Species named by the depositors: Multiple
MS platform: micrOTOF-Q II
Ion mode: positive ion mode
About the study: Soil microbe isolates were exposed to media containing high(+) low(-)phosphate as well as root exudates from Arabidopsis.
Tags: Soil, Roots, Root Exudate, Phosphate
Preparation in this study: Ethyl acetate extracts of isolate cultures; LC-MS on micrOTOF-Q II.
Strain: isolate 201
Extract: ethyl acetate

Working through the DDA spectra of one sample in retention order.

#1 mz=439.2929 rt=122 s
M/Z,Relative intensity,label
126.048,2,
155.146,2,
167.125,5,
183.148,16,C10H19N2O+
184.150,6,
195.110,3,
211.144,10,C11H19N2O2+
212.143,4,C15H18N+
229.154,47,C11H21N2O3+
230.158,5,
326.207,100,C16H28N3O4+ (loss of C6H11NO)
327.211,21,
329.081,2,
332.867,3,
426.150,2,
437.225,3,
Assignment: Ion C22H39N4O5+, likely [M+H]+ of C22H38N4O5; structure open.
Possible structures for C22H38N4O5 [M+H]+ (probability): CC(C)CC(N)C(=O)N1CCCC1C(=O)N1CCCC1C(=O)NC(CC(C)C)C(=O)O (9%); CCC(C)C(N)C(=O)N1CCCC1C(=O)N1CCCC1C(=O)NC(CC(C)C)C(=O)O (in silico) (7%); CCC(C)C(NC(=O)C1CCCN1C(=O)C1CCCN1C(=O)C(N)CC(C)C)C(=O)O (in silico) (4%); CCC(C)C(N)C(=O)N1CCCC1C(=O)N1CCCC1C(=O)NC(C(=O)O)C(C)CC (in silico) (4%); other (76%)

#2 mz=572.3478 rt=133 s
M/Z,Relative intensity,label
169.130,9,
197.126,15,
198.131,4,
217.133,15,C13H17N2O+
218.141,2,
245.127,12,
263.133,2,
279.172,11,
289.157,3,
294.179,8,
342.187,5,
360.195,6,C19H26N3O4+
376.226,29,
377.232,10,
473.276,100,C25H37N4O5+ (loss of C5H9NO)
474.280,29,
475.286,6,C25H39N4O5+ (loss of C5H7NO)
557.224,3,
Assignment: Ion C30H46N5O6+, likely [M+H]+ of C30H45N5O6; structure open.
Possible structures for C30H45N5O6 [M+H]+ (probability): CC(C)CC(NC(=O)C(Cc1ccccc1)NC(=O)C1CCCN1C(=O)C1CCCN1C(=O)C(N)C(C)C)C(=O)O (56%); CCC(C)C(NC(=O)C(Cc1ccccc1)NC(=O)C1CCCN1C(=O)C1CCCN1C(=O)C(N)C(C)C)C(=O)O (in silico) (5%); other (39%)

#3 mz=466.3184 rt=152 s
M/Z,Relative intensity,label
158.077,7,
199.142,5,
209.129,8,
211.149,4,C16H19+
213.161,6,C16H21+
227.144,16,C16H19O+
241.185,5,
293.226,6,
295.233,10,
296.233,5,
319.240,38,C24H31+ (loss of C2H13NO6)
320.243,10,
337.252,83,C24H33O+ (loss of C2H11NO5)
338.255,21,
412.281,100,
413.285,29,
414.285,6,
430.290,6,C26H40NO4+ (loss of 2 H2O)
Assignment: Ion formula C26H44NO6+; adduct and structure open. Likely class: Steroids and steroid derivatives.

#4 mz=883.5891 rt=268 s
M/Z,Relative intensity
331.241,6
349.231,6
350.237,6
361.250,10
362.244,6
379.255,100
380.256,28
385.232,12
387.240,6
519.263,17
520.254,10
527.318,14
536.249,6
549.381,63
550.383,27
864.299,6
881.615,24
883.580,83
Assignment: Ion C45H84N2NaO13+, likely [M+Na]+ of C45H84N2O13; structure open.
Possible structures for C45H84N2O13 [M+Na]+ (probability): CCCCCCCC(CC(=O)NC(CO)C(=O)NC(CO)CC(C)C)OC(=O)CC(CCCCCCC)OC(=O)CC(CCCCCCC)OC1OC(C)C(O)C(O)C1O (25%); other (75%)
